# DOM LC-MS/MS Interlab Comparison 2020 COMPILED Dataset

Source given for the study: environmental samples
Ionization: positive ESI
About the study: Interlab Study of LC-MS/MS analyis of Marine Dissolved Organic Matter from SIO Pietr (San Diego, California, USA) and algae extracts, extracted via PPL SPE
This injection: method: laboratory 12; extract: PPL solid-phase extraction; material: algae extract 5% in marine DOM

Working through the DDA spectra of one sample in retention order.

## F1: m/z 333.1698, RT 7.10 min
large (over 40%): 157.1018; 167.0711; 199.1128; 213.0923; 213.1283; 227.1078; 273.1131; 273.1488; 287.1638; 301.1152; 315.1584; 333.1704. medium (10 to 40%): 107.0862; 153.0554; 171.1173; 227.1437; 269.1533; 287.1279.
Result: Assigned ions: 227.1078 C15H15O2+, 167.0711 C9H11O3+, 157.1018 C12H13+. Ion formula C19H25O5+; adduct and structure open.

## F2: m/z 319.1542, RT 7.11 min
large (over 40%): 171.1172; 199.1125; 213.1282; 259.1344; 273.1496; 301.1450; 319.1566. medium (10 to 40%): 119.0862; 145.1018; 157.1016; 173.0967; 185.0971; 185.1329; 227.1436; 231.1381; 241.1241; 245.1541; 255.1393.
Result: Fragments: 301.1450 C18H21O4+, 273.1496 C17H21O3+. Ion formula C18H23O5+; adduct and structure open.

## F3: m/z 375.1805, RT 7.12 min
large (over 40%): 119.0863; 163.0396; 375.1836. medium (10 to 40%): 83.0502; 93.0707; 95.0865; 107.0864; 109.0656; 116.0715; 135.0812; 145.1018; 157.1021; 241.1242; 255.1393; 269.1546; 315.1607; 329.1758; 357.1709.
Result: Fragment formulas: 163.0396 C9H7O3+, 119.0863 C9H11+, 107.0864 C8H11+. Ion formula C21H27O6+; adduct and structure open.

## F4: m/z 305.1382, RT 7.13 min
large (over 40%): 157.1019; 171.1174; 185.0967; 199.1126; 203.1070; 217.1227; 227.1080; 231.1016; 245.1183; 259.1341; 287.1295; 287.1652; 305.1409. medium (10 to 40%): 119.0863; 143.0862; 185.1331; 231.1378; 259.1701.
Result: Peaks explained: 245.1183 C15H17O3+, 199.1126 C14H15O+, 171.1174 C13H15+, 157.1019 C12H13+. Ion formula C17H21O5+; adduct and structure open.

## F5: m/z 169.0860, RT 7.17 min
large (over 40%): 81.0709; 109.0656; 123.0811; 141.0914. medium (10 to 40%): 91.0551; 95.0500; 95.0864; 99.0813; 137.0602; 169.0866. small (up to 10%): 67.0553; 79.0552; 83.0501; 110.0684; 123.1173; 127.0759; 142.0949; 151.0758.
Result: Peaks explained: 141.0914 C8H13O2+, 109.0656 C7H9O+, 95.0864 C7H11+, 81.0709 C6H9+. Ion formula C9H13O3+; adduct and structure open.

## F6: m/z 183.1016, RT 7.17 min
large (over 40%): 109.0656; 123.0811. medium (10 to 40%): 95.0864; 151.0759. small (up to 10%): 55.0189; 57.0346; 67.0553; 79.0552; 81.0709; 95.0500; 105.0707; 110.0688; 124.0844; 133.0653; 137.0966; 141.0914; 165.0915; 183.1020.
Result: Main product ions: 151.0759 C9H11O2+, 109.0656 C7H9O+, 105.0707 C8H9+, 95.0864 C7H11+, 81.0709 C6H9+. Ion formula C10H15O3+; adduct and structure open.

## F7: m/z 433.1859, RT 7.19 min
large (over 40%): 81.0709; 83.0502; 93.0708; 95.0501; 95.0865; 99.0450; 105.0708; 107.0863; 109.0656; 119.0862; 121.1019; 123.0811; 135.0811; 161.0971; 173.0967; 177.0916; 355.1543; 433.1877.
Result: Peaks explained: 119.0862 C9H11+, 109.0656 C7H9O+, 107.0863 C8H11+. Ion formula C23H29O8+; adduct and structure open.

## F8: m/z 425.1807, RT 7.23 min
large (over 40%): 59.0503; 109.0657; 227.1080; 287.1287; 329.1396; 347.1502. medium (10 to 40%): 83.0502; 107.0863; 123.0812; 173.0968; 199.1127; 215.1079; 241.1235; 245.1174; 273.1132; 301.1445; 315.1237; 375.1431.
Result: Peaks explained: 227.1080 C15H15O2+, 215.1079 C14H15O2+, 109.0657 C7H9O+, 59.0503 C3H7O+. Ion C21H29O9+, likely [M+H]+ of C21H28O9; structure open.

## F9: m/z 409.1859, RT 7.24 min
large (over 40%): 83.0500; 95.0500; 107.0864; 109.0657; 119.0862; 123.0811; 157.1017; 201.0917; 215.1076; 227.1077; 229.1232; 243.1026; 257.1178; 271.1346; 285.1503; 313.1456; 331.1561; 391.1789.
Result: Fragments: 331.1561 C19H23O5+, 313.1456 C19H21O4+, 229.1232 C15H17O2+. Ion C21H29O8+, likely [M+H]+ of C21H28O8; structure open.

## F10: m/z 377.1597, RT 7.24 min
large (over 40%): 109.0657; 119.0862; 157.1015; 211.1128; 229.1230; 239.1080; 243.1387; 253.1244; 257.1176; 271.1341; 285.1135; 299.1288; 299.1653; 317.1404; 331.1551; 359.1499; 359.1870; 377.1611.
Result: Assigned ions: 317.1404 C18H21O5+, 271.1341 C17H19O3+, 229.1230 C15H17O2+. Ion formula C20H25O7+; adduct and structure open.

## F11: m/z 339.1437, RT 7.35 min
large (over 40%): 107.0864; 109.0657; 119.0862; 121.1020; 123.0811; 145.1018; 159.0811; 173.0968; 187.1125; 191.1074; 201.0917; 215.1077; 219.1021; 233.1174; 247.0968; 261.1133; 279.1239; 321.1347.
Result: Fragment formulas: 261.1133 C15H17O4+, 215.1077 C14H15O2+, 201.0917 C13H13O2+, 173.0968 C12H13O+. Ion formula C17H23O7+; adduct and structure open.

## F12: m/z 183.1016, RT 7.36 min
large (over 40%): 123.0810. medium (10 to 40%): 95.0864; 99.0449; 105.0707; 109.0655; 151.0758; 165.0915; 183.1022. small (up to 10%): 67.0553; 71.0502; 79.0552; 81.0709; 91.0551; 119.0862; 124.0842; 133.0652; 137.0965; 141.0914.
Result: Assigned ions: 151.0758 C9H11O2+, 109.0655 C7H9O+, 99.0449 C5H7O2+, 95.0864 C7H11+. Ion formula C10H15O3+; adduct and structure open.

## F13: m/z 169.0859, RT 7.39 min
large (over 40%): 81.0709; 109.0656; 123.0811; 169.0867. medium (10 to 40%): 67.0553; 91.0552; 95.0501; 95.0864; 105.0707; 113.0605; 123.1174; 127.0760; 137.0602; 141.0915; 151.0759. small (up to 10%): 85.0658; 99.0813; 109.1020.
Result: Main product ions: 151.0759 C9H11O2+, 109.0656 C7H9O+, 81.0709 C6H9+. Ion formula C9H13O3+; adduct and structure open.
Candidates for C9H12O3 [M+H]+, with the chance of each: 0.18 3-methyl-2-(3-oxobutyl)-2H-furan-5-one, CC(=O)CCC1OC(=O)C=C1C; 0.04 Epoxyoxophorone, CC1(C)CC(=O)C2OC2(C)C1=O; 0.03 2-(3-oxobutyl)cyclopentane-1,3-dione, CC(=O)CCC1C(=O)CCC1=O; 0.03 CC(=O)CCC1=C(C)COC1=O (in silico); 0.72 something else

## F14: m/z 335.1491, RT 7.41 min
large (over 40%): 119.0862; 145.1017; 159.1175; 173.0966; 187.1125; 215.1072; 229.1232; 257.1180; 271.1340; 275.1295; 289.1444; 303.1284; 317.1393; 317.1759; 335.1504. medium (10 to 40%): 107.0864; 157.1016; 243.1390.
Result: Peaks explained: 229.1232 C15H17O2+, 215.1072 C14H15O2+, 187.1125 C13H15O+. Ion formula C18H23O6+; adduct and structure open.

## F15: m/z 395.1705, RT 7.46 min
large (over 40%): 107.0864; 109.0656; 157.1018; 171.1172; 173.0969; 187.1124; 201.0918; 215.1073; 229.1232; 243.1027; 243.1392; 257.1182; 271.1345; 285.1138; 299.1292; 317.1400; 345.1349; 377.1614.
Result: Peaks explained: 317.1400 C18H21O5+, 257.1182 C16H17O3+, 229.1232 C15H17O2+, 215.1073 C14H15O2+. Ion C20H27O8+, likely [M+H]+ of C20H26O8; structure open.

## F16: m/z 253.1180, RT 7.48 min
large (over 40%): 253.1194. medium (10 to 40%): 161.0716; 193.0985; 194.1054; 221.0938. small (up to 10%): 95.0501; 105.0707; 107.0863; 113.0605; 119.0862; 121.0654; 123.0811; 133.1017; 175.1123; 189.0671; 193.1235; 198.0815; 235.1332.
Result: Peaks explained: 221.0938 C11H13N2O3+, 193.0985 C10H13N2O2+, 161.0716 C9H9N2O+. Ion C12H17N2O4+, likely [M+H]+ of C12H16N2O4; structure open.
Candidates for C12H16N2O4 [M+H]+, with the chance of each: 0.11 methyl 3-[5-(3-methoxy-3-oxopropyl)pyrazin-2-yl]propanoate, COC(=O)CCc1cnc(CCC(=O)OC)cn1; 0.89 something else

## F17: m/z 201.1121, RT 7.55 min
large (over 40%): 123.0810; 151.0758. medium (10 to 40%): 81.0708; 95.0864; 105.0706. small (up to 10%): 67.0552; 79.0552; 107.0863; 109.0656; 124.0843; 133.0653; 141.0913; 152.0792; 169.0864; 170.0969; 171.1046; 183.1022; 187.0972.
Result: Peaks explained: 151.0758 C9H11O2+, 105.0706 C8H9+, 95.0864 C7H11+, 81.0708 C6H9+. Ion C10H17O4+, likely [M+H]+ of C10H16O4; structure open.
Candidates for C10H16O4 [M+H]+, with the chance of each: 0.13 COC(=O)C1C(CC=O)CC(O)C1C; 0.05 COC(=O)C1CC2CCC1C(O)C2O; 0.04 2-(4-methoxycarbonylcyclohexyl)acetic acid, COC(=O)C1CCC(CC(=O)O)CC1; 0.03 methyl 5-(5-oxooxolan-2-yl)pentanoate, COC(=O)CCCCC1CCC(=O)O1; 0.75 something else

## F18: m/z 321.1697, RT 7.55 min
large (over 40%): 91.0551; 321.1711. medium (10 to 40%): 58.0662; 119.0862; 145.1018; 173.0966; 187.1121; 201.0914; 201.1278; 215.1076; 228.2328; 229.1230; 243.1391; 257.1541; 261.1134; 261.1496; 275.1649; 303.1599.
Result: Fragments: 243.1391 C16H19O2+, 215.1076 C14H15O2+, 173.0966 C12H13O+, 91.0551 C7H7+. Ion C18H25O5+, likely [M+H]+ of C18H24O5; structure open.

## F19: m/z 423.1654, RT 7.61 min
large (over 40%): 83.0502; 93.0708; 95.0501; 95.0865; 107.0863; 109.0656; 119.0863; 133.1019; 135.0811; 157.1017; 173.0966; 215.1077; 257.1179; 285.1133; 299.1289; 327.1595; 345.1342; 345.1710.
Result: Assigned ions: 285.1133 C17H17O4+, 215.1077 C14H15O2+, 119.0863 C9H11+. Ion formula C21H27O9+; adduct and structure open.

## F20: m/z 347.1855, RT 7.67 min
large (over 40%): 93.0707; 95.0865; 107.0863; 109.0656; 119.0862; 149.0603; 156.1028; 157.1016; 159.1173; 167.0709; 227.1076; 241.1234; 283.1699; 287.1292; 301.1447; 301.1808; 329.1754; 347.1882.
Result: Fragments: 241.1234 C16H17O2+, 149.0603 C9H9O2+. Ion formula C20H27O5+; adduct and structure open.

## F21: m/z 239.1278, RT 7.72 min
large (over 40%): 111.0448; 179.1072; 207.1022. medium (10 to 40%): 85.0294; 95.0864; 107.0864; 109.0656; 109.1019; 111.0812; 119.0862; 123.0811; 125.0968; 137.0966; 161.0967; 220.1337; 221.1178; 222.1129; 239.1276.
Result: Fragments: 207.1022 C12H15O3+, 179.1072 C11H15O2+, 137.0966 C9H13O+, 125.0968 C8H13O+, 111.0448 C6H7O2+, 85.0294 C4H5O2+. Ion formula C13H19O4+; adduct and structure open.

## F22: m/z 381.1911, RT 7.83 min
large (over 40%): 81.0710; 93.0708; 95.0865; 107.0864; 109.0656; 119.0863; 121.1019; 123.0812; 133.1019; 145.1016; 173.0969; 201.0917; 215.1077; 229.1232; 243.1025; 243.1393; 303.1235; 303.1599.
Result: Fragment formulas: 215.1077 C14H15O2+, 119.0863 C9H11+, 107.0864 C8H11+, 93.0708 C7H9+. Ion C20H29O7+, likely [M+H]+ of C20H28O7; structure open.

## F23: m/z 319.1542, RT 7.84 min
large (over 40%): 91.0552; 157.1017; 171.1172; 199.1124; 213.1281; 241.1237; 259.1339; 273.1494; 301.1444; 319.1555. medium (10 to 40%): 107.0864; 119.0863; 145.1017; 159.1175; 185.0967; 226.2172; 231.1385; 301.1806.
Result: Ion formula C18H23O5+; adduct and structure open.
Candidates for C18H22O5 [M+H]+, with the chance of each: 0.06 Laurycolactone A, CC1=CC(=O)C2(C)C1CC(=O)C1(C)C3C(=O)OC(C3C)C(O)C21; 0.05 3-hydroxy-5,17-dioxo-4,5-secoestra-2,10-diene-3-oic acid, CC12CCC3C(=CC=C(O)C(=O)O)C(=O)CCC3C1CCC2=O; 0.89 something else

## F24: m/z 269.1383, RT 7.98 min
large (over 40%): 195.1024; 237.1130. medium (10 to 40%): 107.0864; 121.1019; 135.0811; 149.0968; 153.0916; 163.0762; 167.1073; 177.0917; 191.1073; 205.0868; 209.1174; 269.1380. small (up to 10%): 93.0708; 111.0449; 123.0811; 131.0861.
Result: Main product ions: 237.1130 C13H17O4+, 195.1024 C11H15O3+, 167.1073 C10H15O2+. Ion C14H21O5+, likely [M+H]+ of C14H20O5; structure open.

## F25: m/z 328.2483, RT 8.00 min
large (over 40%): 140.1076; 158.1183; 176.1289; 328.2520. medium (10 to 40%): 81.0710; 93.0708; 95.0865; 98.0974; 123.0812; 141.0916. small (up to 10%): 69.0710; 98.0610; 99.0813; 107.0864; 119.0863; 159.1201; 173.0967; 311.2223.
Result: Fragment formulas: 176.1289 C8H18NO3+, 158.1183 C8H16NO2+. Ion formula C18H34NO4+; adduct and structure open.

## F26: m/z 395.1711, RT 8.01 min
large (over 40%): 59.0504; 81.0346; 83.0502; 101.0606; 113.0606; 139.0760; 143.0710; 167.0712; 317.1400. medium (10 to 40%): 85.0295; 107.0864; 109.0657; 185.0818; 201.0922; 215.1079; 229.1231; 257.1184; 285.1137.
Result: Fragments: 167.0712 C9H11O3+, 143.0710 C7H11O3+, 101.0606 C5H9O2+, 59.0504 C3H7O+. Ion C20H27O8+, likely [M+H]+ of C20H26O8; structure open.

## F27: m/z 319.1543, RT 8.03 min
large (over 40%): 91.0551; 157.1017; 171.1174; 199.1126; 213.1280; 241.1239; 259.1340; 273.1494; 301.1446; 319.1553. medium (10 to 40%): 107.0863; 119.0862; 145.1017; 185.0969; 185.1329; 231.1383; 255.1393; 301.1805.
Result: Fragment formulas: 259.1340 C16H19O3+, 91.0551 C7H7+. Ion formula C18H23O5+; adduct and structure open.

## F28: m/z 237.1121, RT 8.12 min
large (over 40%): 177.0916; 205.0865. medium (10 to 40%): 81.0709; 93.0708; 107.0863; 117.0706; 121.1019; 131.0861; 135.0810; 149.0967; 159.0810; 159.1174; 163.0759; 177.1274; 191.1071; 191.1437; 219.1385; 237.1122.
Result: Peaks explained: 205.0865 C12H13O3+, 177.0916 C11H13O2+, 149.0967 C10H13O+. Ion formula C13H17O4+; adduct and structure open.

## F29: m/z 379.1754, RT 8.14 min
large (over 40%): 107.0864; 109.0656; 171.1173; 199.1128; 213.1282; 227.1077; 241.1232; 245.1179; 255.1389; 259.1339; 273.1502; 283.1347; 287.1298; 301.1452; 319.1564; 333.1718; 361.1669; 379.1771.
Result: Main product ions: 361.1669 C20H25O6+, 301.1452 C18H21O4+, 241.1232 C16H17O2+. Ion C20H27O7+, likely [M+H]+ of C20H26O7; structure open.
